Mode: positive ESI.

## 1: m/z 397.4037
peak(55.0550, 38) [C4H7+]
peak(57.0342, 5) [C3H5O+]
peak(57.0706, 44) [C4H9+]
peak(67.0549, 43) [C5H7+]
peak(69.0705, 49) [C5H9+]
peak(71.0861, 23) [C5H11+]
peak(73.0549, 5)
peak(78.0075, 5)
peak(81.0703, 84) [C6H9+]
peak(83.0859, 65) [C6H11+]
peak(85.1015, 9) [C6H13+]
peak(95.0859, 100) [C7H11+]
peak(97.1017, 50) [C7H13+]
peak(109.1015, 57) [C8H13+]
peak(111.1170, 6) [C8H15+]
peak(123.1170, 23) [C9H15+]
peak(361.3828, 6) [C26H49+ loss of 2 H2O]
peak(379.3933, 8) [C26H51O+ loss of H2O]
Interpretation: The ion is C26H53O2+. Class: Fatty Acyls. (p = 1.00). Elutes at 9.9 min.

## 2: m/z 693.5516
peak(69.0704, 5) [C5H9+]
peak(86.0968, 100) [C5H12N+]
peak(110.0965, 4) [C7H12N+]
peak(132.1021, 4)
peak(155.1179, 2)
peak(199.1804, 5) [C11H23N2O+]
peak(200.1644, 3)
peak(227.1754, 5) [C12H23N2O2+]
peak(245.1854, 23)
peak(308.2942, 2)
peak(336.2882, 2)
peak(421.3782, 8) [C26H49N2O2+]
peak(449.3731, 18) [C27H49N2O3+]
peak(467.3832, 5)
peak(580.4680, 3)
Interpretation: Likely formula C39H72N4O6 ([M+H]+, ion C39H73N4O6+). Class: Peptidomimetics. (p = 0.94). Elutes at 9.2 min.

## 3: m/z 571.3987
peak(55.0549, 11) [C4H7+]
peak(67.0550, 2)
peak(69.0704, 14) [C5H9+]
peak(79.9646, 2)
peak(123.0441, 100) [C7H7O2+]
peak(137.0596, 4)
peak(149.0596, 20) [C9H9O2+]
peak(151.0389, 3)
peak(161.0599, 20) [C10H9O2+]
peak(163.0754, 11) [C10H11O2+]
peak(165.0538, 4)
peak(175.0749, 12) [C11H11O2+]
peak(189.0901, 3)
peak(263.1998, 34)
peak(291.1947, 61)
peak(309.2052, 79)
Interpretation: The ion is C35H55O6+. Class: Benzene and substituted derivatives. (p = 1.00). Elutes at 8.9 min.

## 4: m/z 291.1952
peak(55.0549, 10) [C4H7+]
peak(57.0705, 3) [C4H9+]
peak(68.9975, 2) [C3HO2+]
peak(69.0704, 11) [C5H9+]
peak(81.0702, 3) [C6H9+]
peak(83.0860, 4) [C6H11+]
peak(105.0700, 2)
peak(119.0491, 2) [C8H7O+]
peak(123.0442, 48) [C7H7O2+]
peak(137.0595, 9) [C8H9O2+]
peak(147.0439, 4) [C9H7O2+]
peak(149.0596, 21) [C9H9O2+]
peak(151.0390, 9) [C8H7O3+]
peak(160.0515, 4)
peak(161.0595, 32) [C10H9O2+]
peak(163.0754, 10) [C10H11O2+]
peak(164.0467, 2)
peak(165.0547, 9) [C9H9O3+]
peak(175.0752, 16) [C11H11O2+]
peak(189.0906, 3) [C12H13O2+]
peak(273.1850, 4) [C18H25O2+ loss of H2O]
peak(291.1949, 100) [C18H27O3+ precursor]
Interpretation: The ion is C18H27O3+. (p = 1.00) Co-elutes with scan 3, which gives this ion as a fragment: possibly formed in the source. Elutes at 8.9 min.

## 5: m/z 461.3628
peak(55.0550, 30) [C4H7+]
peak(57.0706, 69) [C4H9+]
peak(67.0551, 14) [C5H7+]
peak(69.0704, 59) [C5H9+]
peak(71.0860, 46) [C5H11+]
peak(79.0546, 15) [C6H7+]
peak(81.0704, 96) [C6H9+]
peak(83.0860, 46) [C6H11+]
peak(85.1015, 14) [C6H13+]
peak(93.0702, 16) [C7H9+]
peak(95.0859, 56) [C7H11+]
peak(97.1014, 33) [C7H13+]
peak(99.0445, 13) [C5H7O2+]
peak(107.0853, 13) [C8H11+]
peak(109.1013, 34) [C8H13+]
peak(127.0385, 59) [C6H7O3+]
peak(137.0595, 91) [C8H9O2+]
peak(145.1006, 12) [C11H13+]
peak(173.0959, 37) [C12H13O+]
peak(183.0652, 41) [C9H11O4+]
peak(401.3410, 100) [C27H45O2+ loss of C2H4O2]
peak(419.3523, 14) [C27H47O3+ loss of C2H2O]
Interpretation: The ion is C29H49O4+. (p = 0.99). Elutes at 9.3 min.

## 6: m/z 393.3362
peak(55.0184, 9) [C3H3O+]
peak(57.0705, 23) [C4H9+]
peak(69.0704, 9) [C5H9+]
peak(71.0862, 20) [C5H11+]
peak(81.0340, 11) [C5H5O+]
peak(85.1016, 13) [C6H13+]
peak(95.0857, 7) [C7H11+]
peak(109.0286, 26) [C6H5O2+]
peak(115.0391, 10) [C5H7O3+]
peak(127.0389, 100) [C6H7O3+]
peak(169.0854, 6) [C9H13O3+]
peak(183.1012, 9) [C10H15O3+]
peak(197.1167, 9) [C11H17O3+]
peak(211.1327, 6) [C12H19O3+]
peak(239.1639, 12) [C14H23O3+]
peak(253.1790, 11)
peak(267.1950, 12) [C16H27O3+]
peak(281.2099, 8)
peak(295.2255, 7)
peak(309.2414, 8)
peak(337.2728, 9)
peak(393.3375, 42) [C25H45O3+ precursor]
Interpretation: The ion is C25H45O3+. (p = 0.99). Elutes at 9.6 min.

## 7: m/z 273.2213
peak(69.0704, 7) [C5H9+]
peak(70.0368, 2)
peak(70.0408, 3)
peak(81.0703, 4) [C6H9+]
peak(83.0860, 2) [C6H11+]
peak(93.0702, 3) [C7H9+]
peak(95.0860, 6) [C7H11+]
peak(97.0651, 26) [C6H9O+]
peak(105.0701, 4) [C8H9+]
peak(107.0857, 5) [C8H11+]
peak(109.1013, 3) [C8H13+]
peak(111.0805, 15) [C7H11O+]
peak(121.0649, 2) [C8H9O+]
peak(121.1014, 3) [C9H13+]
peak(123.0803, 3) [C8H11O+]
peak(133.1014, 3) [C10H13+]
peak(145.1009, 4) [C11H13+]
peak(149.0959, 6) [C10H13O+]
peak(163.1115, 6) [C11H15O+]
peak(189.1636, 3) [C14H21+ loss of C5H8O]
peak(201.1635, 8) [C15H21+ loss of C4H8O]
peak(273.2206, 100) [C19H29O+ precursor]
Interpretation: Likely formula C19H28O ([M+H]+, ion C19H29O+). (p = 0.87). Elutes at 8.0 min.

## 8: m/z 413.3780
peak(57.0706, 22) [C4H9+]
peak(67.0549, 20) [C5H7+]
peak(69.0705, 34) [C5H9+]
peak(71.0861, 24) [C5H11+]
peak(81.0703, 64) [C6H9+]
peak(93.0704, 26) [C7H9+]
peak(95.0859, 55) [C7H11+]
peak(105.0701, 36) [C8H9+]
peak(107.0858, 26) [C8H11+]
peak(109.1011, 34) [C8H13+]
peak(119.0860, 28) [C9H11+]
peak(121.1013, 20) [C9H13+]
peak(131.0856, 21) [C10H11+]
peak(133.1011, 24) [C10H13+]
peak(145.1015, 31) [C11H13+]
peak(147.1163, 20) [C11H15+]
peak(159.1167, 49) [C12H15+]
peak(161.1324, 20) [C12H17+]
peak(173.1329, 30) [C13H17+]
peak(213.1640, 20) [C16H21+]
peak(395.3675, 80) [C29H47+ loss of H2O]
peak(413.3806, 100) [C29H49O+ precursor]
Interpretation: The ion is C29H49O+. Class: Steroids and steroid derivatives. (p = 1.00). Elutes at 8.6 min.

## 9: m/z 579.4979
peak(55.0550, 52) [C4H7+]
peak(57.0705, 45) [C4H9+]
peak(67.0548, 70) [C5H7+]
peak(69.0705, 82) [C5H9+]
peak(71.0861, 36) [C5H11+]
peak(81.0704, 100) [C6H9+]
peak(83.0859, 59) [C6H11+]
peak(85.1015, 20) [C6H13+]
peak(93.0703, 32) [C7H9+]
peak(95.0858, 89) [C7H11+]
peak(97.1015, 43) [C7H13+]
peak(107.0855, 17) [C8H11+]
peak(109.1012, 45) [C8H13+]
peak(119.0856, 20) [C9H11+]
peak(123.1168, 17) [C9H15+]
peak(133.1010, 22) [C10H13+]
peak(147.1165, 18) [C11H15+]
peak(245.2264, 25)
peak(263.2372, 31)
peak(281.2471, 35)
peak(299.2571, 65)
peak(579.5010, 71) [C36H67O5+ precursor]
Interpretation: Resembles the [M+H]+ spectrum of DG 36:2 (m/z 621.5453); the precursor differs by -C3H6. Formula C36H66O5, [M+H]+. The formula is firmer than the structure. Elutes at 9.8 min.

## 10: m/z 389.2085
peak(57.0706, 3) [C4H9+]
peak(71.0861, 5) [C5H11+]
peak(155.9392, 3)
peak(178.9771, 3)
peak(219.1738, 5) [C15H23O+]
peak(235.1694, 5) [C15H23O2+]
peak(356.3400, 3)
peak(389.2085, 100) [C24H30NaO3+ precursor]
Interpretation: The ion is C24H30NaO3+. Another ion of the same compound would help confirm this. (p = 0.97). Elutes at 8.4 min.

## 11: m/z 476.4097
peak(57.0706, 18) [C4H9+]
peak(69.0703, 6) [C5H9+]
peak(71.0859, 5) [C5H11+]
peak(81.0704, 3)
peak(85.1017, 4) [C6H13+]
peak(95.0859, 4)
peak(97.1017, 3)
peak(109.1010, 3)
peak(137.0597, 6) [C8H9O2+]
peak(151.0751, 34) [C9H11O2+]
peak(163.9146, 2)
peak(165.0547, 7) [C9H9O3+]
peak(165.0908, 5) [C10H13O2+]
peak(167.0700, 59) [C9H11O3+]
peak(193.0858, 4)
peak(207.1022, 6) [C12H15O3+]
peak(210.8807, 3)
peak(239.0281, 3)
peak(268.0905, 2)
peak(431.3511, 100) [C28H47O3+ loss of C2H7N]
peak(453.0083, 3)
peak(476.4158, 4) [C30H54NO3+ precursor]
Interpretation: Best formula C30H53NO3 as [M+H]+; not identified further. Elutes at 10.0 min.

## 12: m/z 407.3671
peak(69.0705, 18) [C5H9+]
peak(81.0704, 55) [C6H9+]
peak(83.0860, 12) [C6H11+]
peak(93.0701, 17) [C7H9+]
peak(95.0858, 85) [C7H11+]
peak(105.0702, 21) [C8H9+]
peak(107.0858, 15) [C8H11+]
peak(109.1012, 28) [C8H13+]
peak(119.0855, 12) [C9H11+]
peak(121.1015, 19) [C9H13+]
peak(123.1171, 16) [C9H15+]
peak(131.0856, 14) [C10H11+]
peak(133.1010, 14) [C10H13+]
peak(135.1167, 13) [C10H15+]
peak(137.1324, 35) [C10H17+]
peak(145.1010, 16) [C11H13+]
peak(147.1166, 11) [C11H15+]
peak(149.1326, 13) [C11H17+]
peak(159.1167, 14) [C12H15+]
peak(173.1327, 13) [C13H17+]
peak(201.1639, 10) [C15H21+]
peak(407.3666, 100) [C30H47+ precursor]
Interpretation: The ion is C30H47+. (p = 0.97). Elutes at 7.9 min.

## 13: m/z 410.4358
peak(55.0550, 20) [C4H7+]
peak(57.0706, 18) [C4H9+]
peak(58.0659, 3) [C3H8N+]
peak(69.0705, 30) [C5H9+]
peak(71.0860, 12) [C5H11+]
peak(83.0860, 18) [C6H11+]
peak(85.1016, 6) [C6H13+]
peak(87.9799, 2)
peak(95.0858, 2) [C7H11+]
peak(97.1015, 13) [C7H13+]
peak(100.1125, 30) [C6H14N+]
peak(111.1170, 3) [C8H15+]
peak(132.1383, 44) [C7H18NO+]
peak(217.2466, 2)
peak(305.8961, 2)
peak(353.4353, 2)
peak(377.4513, 2)
peak(410.4352, 100) [C27H56NO+ precursor]
Interpretation: Likely formula C27H55NO ([M+H]+, ion C27H56NO+). (p = 0.76). Elutes at 8.5 min.

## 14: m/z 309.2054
peak(55.0549, 9) [C4H7+]
peak(57.0705, 6) [C4H9+]
peak(69.0705, 14) [C5H9+]
peak(71.0860, 2)
peak(81.0703, 5) [C6H9+]
peak(83.0860, 5) [C6H11+]
peak(119.0491, 3)
peak(121.0643, 2)
peak(123.0441, 58) [C7H7O2+]
peak(137.0596, 11) [C8H9O2+]
peak(147.0441, 3)
peak(149.0595, 26) [C9H9O2+]
peak(151.0387, 6) [C8H7O3+]
peak(161.0595, 30) [C10H9O2+]
peak(163.0750, 12) [C10H11O2+]
peak(165.0547, 10) [C9H9O3+]
peak(167.0333, 2)
peak(175.0751, 19)
peak(189.0913, 3)
peak(291.1949, 96) [C18H27O3+ loss of H2O]
peak(291.2279, 3)
peak(309.2050, 100) [C18H29O4+ precursor]
Interpretation: The ion is C18H29O4+. Class: Benzene and substituted derivatives. (p = 0.92). Elutes at 8.9 min.

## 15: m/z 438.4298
peak(55.0550, 39) [C4H7+]
peak(57.0706, 31) [C4H9+]
peak(67.0548, 58) [C5H7+]
peak(69.0704, 63) [C5H9+]
peak(71.0497, 8) [C4H7O+]
peak(71.0861, 17) [C5H11+]
peak(71.9747, 7)
peak(81.0704, 95) [C6H9+]
peak(83.0860, 53) [C6H11+]
peak(85.1019, 7) [C6H13+]
peak(95.0858, 100) [C7H11+]
peak(97.1014, 50) [C7H13+]
peak(109.1014, 61) [C8H13+]
peak(111.1172, 20) [C8H15+]
peak(123.1171, 18) [C9H15+]
peak(137.1323, 9) [C10H17+]
peak(375.3990, 6) [C27H51+ loss of CH5NO2]
peak(385.3827, 6) [C28H49+ loss of 2 H2O + NH3]
peak(403.3941, 38) [C28H51O+ loss of H2O + NH3]
peak(420.3918, 27)
peak(421.4034, 23) [C28H53O2+ loss of NH3]
peak(438.4295, 22) [C28H56NO2+ precursor]
Interpretation: The ion is C28H56NO2+. (p = 0.99). Elutes at 9.7 min.

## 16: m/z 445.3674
peak(55.0549, 46) [C4H7+]
peak(57.0706, 54) [C4H9+]
peak(67.0548, 23) [C5H7+]
peak(69.0704, 79) [C5H9+]
peak(71.0861, 27) [C5H11+]
peak(79.0549, 17) [C6H7+]
peak(81.0703, 59) [C6H9+]
peak(83.0860, 52) [C6H11+]
peak(85.1015, 20) [C6H13+]
peak(93.0703, 27) [C7H9+]
peak(95.0858, 47) [C7H11+]
peak(97.1016, 35) [C7H13+]
peak(107.0857, 27) [C8H11+]
peak(109.1014, 27) [C8H13+]
peak(111.1172, 21) [C8H15+]
peak(139.0752, 80) [C8H11O2+]
peak(165.0908, 41) [C10H13O2+]
peak(203.1065, 16) [C13H15O2+]
peak(289.2879, 15)
peak(307.2983, 18)
peak(427.3551, 22)
peak(445.3664, 100) [C29H49O3+ precursor]
Interpretation: The ion is C29H49O3+. (p = 0.98). Elutes at 9.6 min.

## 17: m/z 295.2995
peak(55.0549, 20) [C4H7+]
peak(57.0706, 27) [C4H9+]
peak(67.0549, 26) [C5H7+]
peak(69.0704, 41) [C5H9+]
peak(71.0498, 7) [C4H7O+]
peak(71.0861, 7) [C5H11+]
peak(81.0703, 96) [C6H9+]
peak(83.0860, 31) [C6H11+]
peak(90.9770, 57)
peak(95.0859, 100) [C7H11+]
peak(97.0591, 4)
peak(97.1016, 29) [C7H13+]
peak(109.1013, 47) [C8H13+]
peak(111.1172, 31) [C8H15+]
peak(123.1169, 19) [C9H15+]
peak(125.1328, 6) [C9H17+]
peak(151.1475, 5) [C11H19+]
peak(158.9639, 8)
peak(231.9080, 4)
peak(271.8481, 4)
peak(277.2881, 6)
Interpretation: The ion is C20H39O+. (p = 0.99). Elutes at 9.4 min.

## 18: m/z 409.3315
peak(55.0187, 11) [C3H3O+]
peak(55.0549, 51) [C4H7+]
peak(57.0706, 55) [C4H9+]
peak(67.0549, 33) [C5H7+]
peak(69.0705, 100) [C5H9+]
peak(71.0861, 27) [C5H11+]
peak(81.0703, 57) [C6H9+]
peak(83.0859, 41) [C6H11+]
peak(93.0705, 28) [C7H9+]
peak(95.0860, 54) [C7H11+]
peak(97.1014, 32) [C7H13+]
peak(107.0857, 27) [C8H11+]
peak(109.1015, 28) [C8H13+]
peak(119.0859, 12) [C9H11+]
peak(121.1012, 24) [C9H13+]
peak(125.0234, 30) [C6H5O3+]
peak(127.0395, 14) [C6H7O3+]
peak(135.1168, 12) [C10H15+]
peak(149.1320, 22) [C11H17+]
peak(195.1013, 11) [C11H15O3+]
peak(373.3102, 22) [C25H41O2+ loss of 2 H2O]
peak(391.3193, 67)
Interpretation: The ion is C25H45O4+. (p = 0.98). Elutes at 8.9 min.
Possible structures for C25H44O4 [M+H]+ (probability): CCC(C)CC(C)CC(C)CC(C)C=C(C)C=C(C)CC(C)C(C(=O)O)C(=O)O: 0.05; 3-prop-2-enoxycarbonylhenicos-5-enoic acid, C=CCOC(=O)C(CC=CCCCCCCCCCCCCCCC)CC(=O)O: 0.05; none of these: 0.90

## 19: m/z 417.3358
peak(55.0550, 2)
peak(57.0706, 21) [C4H9+]
peak(69.0704, 7) [C5H9+]
peak(71.0861, 13) [C5H11+]
peak(79.0547, 3)
peak(81.0703, 8) [C6H9+]
peak(83.0860, 8) [C6H11+]
peak(85.1015, 6) [C6H13+]
peak(95.0857, 6) [C7H11+]
peak(137.0596, 23) [C8H9O2+]
peak(151.0755, 14) [C9H11O2+]
peak(153.0544, 100) [C8H9O3+]
peak(161.0598, 2)
peak(163.0756, 6) [C10H11O2+]
peak(167.0702, 2)
peak(175.0752, 8) [C11H11O2+]
peak(179.0702, 9) [C10H11O3+]
peak(189.0914, 2)
peak(193.0861, 15) [C11H13O3+]
peak(207.1015, 6) [C12H15O3+]
peak(389.3384, 3)
peak(399.3255, 5) [C27H43O2+ loss of H2O]
Interpretation: The ion is C27H45O3+. (p = 1.00). Elutes at 9.8 min.

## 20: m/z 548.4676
peak(57.0706, 3)
peak(70.0657, 8)
peak(87.0444, 4) [C4H7O2+]
peak(88.0760, 18)
peak(102.0916, 13)
peak(203.1423, 17)
peak(219.1740, 91) [C15H23O+]
peak(270.2787, 71) [C17H36NO+]
peak(288.2896, 3)
peak(507.2707, 2)
peak(524.3595, 2)
peak(548.4672, 100) [C34H62NO4+ precursor]
Interpretation: The ion is best explained as C34H62NO4+. Elutes at 7.8 min.

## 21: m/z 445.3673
peak(55.0549, 25) [C4H7+]
peak(57.0706, 13) [C4H9+]
peak(69.0703, 37) [C5H9+]
peak(71.0862, 12) [C5H11+]
peak(81.0702, 20) [C6H9+]
peak(83.0497, 9) [C5H7O+]
peak(83.0860, 22) [C6H11+]
peak(91.0546, 8) [C7H7+]
peak(95.0860, 10) [C7H11+]
peak(97.1014, 10) [C7H13+]
peak(121.0648, 8) [C8H9O+]
peak(139.0752, 21) [C8H11O2+]
peak(149.0959, 18) [C10H13O+]
peak(151.0752, 11) [C9H11O2+]
peak(165.0907, 49) [C10H13O2+]
peak(177.0916, 8) [C11H13O2+]
peak(179.0703, 40) [C10H11O3+]
peak(203.1059, 11)
peak(213.1276, 8) [C15H17O+]
peak(231.1375, 10) [C15H19O2+]
peak(427.3557, 35)
peak(445.3692, 100) [C29H49O3+ precursor]
Interpretation: The ion is C29H49O3+. Class: Prenol lipids. (p = 1.00). Elutes at 9.3 min.

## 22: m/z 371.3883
peak(55.0550, 77) [C4H7+]
peak(57.0706, 85) [C4H9+]
peak(69.0705, 100) [C5H9+]
peak(71.0862, 47) [C5H11+]
peak(83.0859, 72) [C6H11+]
peak(85.1017, 38) [C6H13+]
peak(97.1015, 93) [C7H13+]
peak(101.0603, 18)
peak(111.0444, 18)
peak(111.1169, 48) [C8H15+]
peak(125.1328, 7) [C9H17+]
peak(129.0551, 17)
peak(147.0651, 20)
peak(359.6751, 5)
Interpretation: Likely formula C24H50O2 ([M+H]+, ion C24H51O2+). (p = 0.80). Elutes at 9.4 min.
Possible structures for C24H50O2 [M+H]+ (probability): tetracosane-1,14-diol, CCCCCCCCCCC(O)CCCCCCCCCCCCCO: 0.08; tetracosane-1,15-diol, CCCCCCCCCC(O)CCCCCCCCCCCCCCO: 0.05; 1,24-Tetracosanediol, OCCCCCCCCCCCCCCCCCCCCCCCCO: 0.04; tetracosane-1,12-diol, CCCCCCCCCCCCC(O)CCCCCCCCCCCO: 0.04; none of these: 0.79

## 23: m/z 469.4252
peak(55.0549, 35) [C4H7+]
peak(57.0343, 14) [C3H5O+]
peak(57.0706, 39) [C4H9+]
peak(67.0548, 14) [C5H7+]
peak(69.0705, 43) [C5H9+]
peak(71.0861, 29) [C5H11+]
peak(81.0705, 14) [C6H9+]
peak(83.0860, 28) [C6H11+]
peak(85.1015, 16) [C6H13+]
peak(93.0700, 8) [C7H9+]
peak(95.0860, 16) [C7H11+]
peak(97.0651, 7) [C6H9O+]
peak(97.1014, 16) [C7H13+]
peak(107.0857, 4) [C8H11+]
peak(109.1015, 15) [C8H13+]
peak(111.1168, 9) [C8H15+]
peak(121.1011, 7) [C9H13+]
peak(125.0960, 3) [C8H13O+]
peak(135.1167, 4) [C10H15+]
peak(377.3774, 10) [C26H49O+ loss of C3H8O3]
peak(451.4168, 14) [C29H55O3+ loss of H2O]
peak(469.4245, 100) [C29H57O4+ precursor]
Interpretation: The ion is C29H57O4+. Class: Glycerolipids. (p = 0.99). Elutes at 9.1 min.

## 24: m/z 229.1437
peak(57.0706, 14) [C4H9+]
peak(70.0048, 7)
peak(71.0134, 5) [C3H3O2+]
peak(71.0861, 12) [C5H11+]
peak(99.0080, 100) [C4H3O3+]
peak(117.0183, 25) [C4H5O4+]
peak(229.1408, 49)
Interpretation: The ion is C12H21O4+. Class: Fatty Acyls. Possibly formed in the source. (p = 1.00). Elutes at 8.7 min.

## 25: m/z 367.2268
peak(55.0548, 2) [C4H7+]
peak(57.0706, 42) [C4H9+]
peak(69.0704, 1)
peak(83.0861, 3) [C6H11+]
peak(109.1013, 2) [C8H13+]
peak(227.1060, 2)
peak(237.0912, 14) [C16H13O2+]
peak(248.8505, 2)
peak(293.1533, 3) [C20H21O2+ loss of C4H10O]
peak(309.1832, 2)
peak(311.1613, 2)
peak(349.2161, 3) [C24H29O2+ loss of H2O]
peak(367.2263, 100) [C24H31O3+ precursor]
Interpretation: The ion is C24H31O3+. (p = 0.99). Elutes at 8.4 min.

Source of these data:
Instrument: Q Exactive Plus
Preparation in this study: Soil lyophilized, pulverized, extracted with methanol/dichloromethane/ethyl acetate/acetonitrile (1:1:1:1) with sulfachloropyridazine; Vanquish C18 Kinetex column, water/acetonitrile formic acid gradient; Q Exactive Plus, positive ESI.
Sample metadata: method: C18 reverse phase, positive mode, Q Exactive Plus; material: backyard soil; setting: city: Blue Springs; state: MO; extract: methanol/dichloromethane/ethyl acetate/acetonitrile 1:1:1:1
Project: Universtiy of Oklahoma USA soils 2019
MassIVE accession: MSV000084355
